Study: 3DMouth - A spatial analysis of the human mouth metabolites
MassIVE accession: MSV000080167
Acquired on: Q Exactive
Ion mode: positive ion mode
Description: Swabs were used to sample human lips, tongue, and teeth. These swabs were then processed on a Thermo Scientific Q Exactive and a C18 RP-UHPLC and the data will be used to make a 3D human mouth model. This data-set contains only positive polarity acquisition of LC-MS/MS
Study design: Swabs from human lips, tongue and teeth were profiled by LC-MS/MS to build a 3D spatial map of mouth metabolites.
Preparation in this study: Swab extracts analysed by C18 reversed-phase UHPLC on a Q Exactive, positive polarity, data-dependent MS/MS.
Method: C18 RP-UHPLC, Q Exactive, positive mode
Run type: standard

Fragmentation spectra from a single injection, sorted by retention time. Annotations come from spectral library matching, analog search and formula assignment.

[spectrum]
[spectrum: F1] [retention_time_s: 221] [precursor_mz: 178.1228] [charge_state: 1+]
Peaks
91.055 | 14 <C7H7+ (loss of C4H9NO)>
119.049 | 50 <C8H7O+ (loss of C3H9N)>
120.053 | 6
155.975 | 4
172.955 | 2
174.985 | 6
178.123 | 100 <C11H16NO+ (precursor)>
ID: The ion is C11H16NO+. (p = 1.00)

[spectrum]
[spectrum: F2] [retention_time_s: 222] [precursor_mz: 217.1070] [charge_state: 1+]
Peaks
83.050 | 15 <C5H7O+ (loss of C5H10O4)>
89.060 | 8 <C4H9O2+ (loss of C6H8O3)>
101.060 | 12 <C5H9O2+ (loss of C5H8O3)>
111.044 | 51 <C6H7O2+ (loss of C4H10O3)>
127.076 | 6 <C7H11O2+ (loss of C3H6O3)>
129.055 | 21 <C6H9O3+ (loss of C4H8O2)>
155.070 | 100 <C8H11O3+ (loss of C2H6O2)>
156.074 | 11
173.081 | 72 <C8H13O4+ (loss of C2H4O)>
174.084 | 7
194.942 | 5
199.096 | 10 <C10H15O4+ (loss of H2O)>
217.107 | 65 <C10H17O5+ (precursor)>
ID: The ion is C10H17O5+. (p = 0.99)

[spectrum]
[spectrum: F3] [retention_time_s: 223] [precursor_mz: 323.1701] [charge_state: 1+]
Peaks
89.061 | 5 <C4H9O2+>
111.044 | 29 <C6H7O2+>
129.056 | 6 <C6H9O3+ (loss of C8H18O5)>
155.070 | 46 <C8H11O3+ (loss of C6H16O5)>
173.081 | 60 <C8H13O4+ (loss of C6H14O4)>
174.087 | 6
199.099 | 7
217.107 | 100 <C10H17O5+ (loss of C4H10O3)>
218.110 | 14
261.136 | 5 <C12H21O6+ (loss of C2H6O2)>
ID: The ion is C14H27O8+. Class: Fatty Acyls. (p = 0.98)

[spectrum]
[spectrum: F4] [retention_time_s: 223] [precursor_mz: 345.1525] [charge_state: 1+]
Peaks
123.093 | 2
129.056 | 2 <C6H9O3+>
155.072 | 10 <C8H11O3+ (loss of C6H15NaO5)>
173.083 | 7 <C8H13O4+ (loss of C6H13NaO4)>
216.972 | 2
217.110 | 6 <C10H17O5+ (loss of C4H9NaO3)>
232.933 | 6
316.682 | 2
345.152 | 100 <C14H26NaO8+ (precursor)>
ID: The ion is C14H26NaO8+. Another ion of the same compound would help confirm this. (p = 0.96)

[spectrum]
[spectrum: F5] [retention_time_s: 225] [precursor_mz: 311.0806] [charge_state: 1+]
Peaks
87.045 | 10
92.051 | 10 <C6H6N+>
103.077 | 3
108.046 | 26 <C6H6NO+>
155.071 | 5 <C8H11O3+ (loss of C4H4N4OS)>
156.011 | 48 <C6H6NO2S+ (loss of C6H9N3O2)>
156.077 | 67 <C6H10N3O2+ (loss of C6H5NO2S)>
157.017 | 4
157.082 | 3
218.027 | 9 <C11H8NO2S+ (loss of CH7N3O2)>
236.036 | 4 <C11H10NO3S+ (loss of CH5N3O)>
245.107 | 13 <C12H13N4O2+ (loss of H2O2S)>
288.929 | 7
311.081 | 100 <C12H15N4O4S+ (precursor)>
ID: Neutral formula C12H14N4O4S ([M+H]+); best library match Sulfadimethoxine, SMILES COc1cc(NS(=O)(=O)c2ccc(N)cc2)nc(OC)n1. Alternative with the same formula: Sulfadoxine (COc1ncnc(NS(=O)(=O)c2ccc(N)cc2)c1OC). Compound class: Benzenoids / Benzene and substituted derivatives.

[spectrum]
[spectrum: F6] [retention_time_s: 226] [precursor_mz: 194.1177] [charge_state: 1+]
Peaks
89.060 | 4
107.051 | 4 <C7H7O+ (loss of C4H9NO)>
135.044 | 59 <C8H7O2+ (loss of C3H9N)>
136.047 | 5
194.118 | 100 <C11H16NO2+ (precursor)>
ID: The ion is C11H16NO2+. (p = 0.99)

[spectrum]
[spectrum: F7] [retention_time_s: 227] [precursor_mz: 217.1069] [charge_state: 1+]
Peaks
83.050 | 15 <C5H7O+ (loss of C5H10O4)>
89.060 | 7 <C4H9O2+ (loss of C6H8O3)>
101.060 | 13 <C5H9O2+ (loss of C5H8O3)>
111.044 | 54 <C6H7O2+ (loss of C4H10O3)>
127.076 | 7 <C7H11O2+ (loss of C3H6O3)>
129.055 | 23 <C6H9O3+ (loss of C4H8O2)>
155.070 | 100 <C8H11O3+ (loss of C2H6O2)>
156.073 | 11
173.081 | 66 <C8H13O4+ (loss of C2H4O)>
174.084 | 9
194.943 | 5
198.222 | 4
199.096 | 9 <C10H15O4+ (loss of H2O)>
217.107 | 70 <C10H17O5+ (precursor)>
ID: The ion is C10H17O5+. (p = 0.99)

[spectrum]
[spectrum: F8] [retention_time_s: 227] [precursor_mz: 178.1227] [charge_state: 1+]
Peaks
91.055 | 14 <C7H7+ (loss of C4H9NO)>
119.049 | 54 <C8H7O+ (loss of C3H9N)>
120.053 | 3
121.066 | 2 <C8H9O+ (loss of C3H7N)>
132.103 | 2
155.977 | 4
172.954 | 2
174.985 | 4
178.122 | 100 <C11H16NO+ (precursor)>
ID: The ion is C11H16NO+. (p = 1.00)

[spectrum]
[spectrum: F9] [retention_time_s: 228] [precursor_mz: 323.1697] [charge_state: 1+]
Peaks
89.061 | 6 <C4H9O2+>
111.044 | 29 <C6H7O2+>
129.055 | 9 <C6H9O3+ (loss of C8H18O5)>
142.063 | 6
155.070 | 49 <C8H11O3+ (loss of C6H16O5)>
156.013 | 15
156.076 | 6
173.081 | 53 <C8H13O4+ (loss of C6H14O4)>
174.085 | 4
199.100 | 7
217.107 | 100 <C10H17O5+ (loss of C4H10O3)>
218.111 | 11
261.133 | 10 <C12H21O6+ (loss of C2H6O2)>
ID: The ion is C14H27O8+. Class: Fatty Acyls. (p = 0.98)

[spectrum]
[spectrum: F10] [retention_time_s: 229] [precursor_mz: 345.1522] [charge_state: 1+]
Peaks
84.961 | 2
98.081 | 1
111.045 | 2 <C6H7O2+>
123.093 | 3
151.088 | 2
155.072 | 11 <C8H11O3+ (loss of C6H15NaO5)>
163.214 | 2
167.149 | 2
173.083 | 9 <C8H13O4+ (loss of C6H13NaO4)>
232.930 | 3
250.942 | 2
268.860 | 2
345.152 | 100 <C14H26NaO8+ (precursor)>
ID: The ion is C14H26NaO8+. Class: Fatty Acyls. Another ion of the same compound would help confirm this. (p = 0.96)

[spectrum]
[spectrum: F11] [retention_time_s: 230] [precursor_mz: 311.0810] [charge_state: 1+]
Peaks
87.045 | 12
92.051 | 10 <C6H6N+ from *c1ccc(N)cc1>
103.077 | 6
108.045 | 32 <C6H6NO+>
155.071 | 3 <C8H11O3+ (loss of C4H4N4OS)>
156.014 | 49 <C6H6NO2S+ from *S(=O)(=O)c1ccc(N)cc1>
156.077 | 79 <C6H10N3O2+ from *Nc1cc(OC)nc(OC)n1>
173.061 | 4
218.026 | 13
236.036 | 6 <C11H10NO3S+ (loss of CH5N3O)>
245.106 | 6 <C12H13N4O2+ (loss of H2O2S)>
248.904 | 4
288.932 | 11
311.081 | 100 <C12H15N4O4S+ (precursor)>
ID: Level 2: Sulfadimethoxine | C12H14N4O4S | [M+H]+ | COc1cc(NS(=O)(=O)c2ccc(N)cc2)nc(OC)n1

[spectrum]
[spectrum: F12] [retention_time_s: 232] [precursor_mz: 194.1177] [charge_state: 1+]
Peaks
89.061 | 4
107.051 | 4 <C7H7O+ (loss of C4H9NO)>
135.044 | 53 <C8H7O2+ (loss of C3H9N)>
136.049 | 6
194.117 | 100 <C11H16NO2+ (precursor)>
ID: The ion is C11H16NO2+. (p = 0.99)
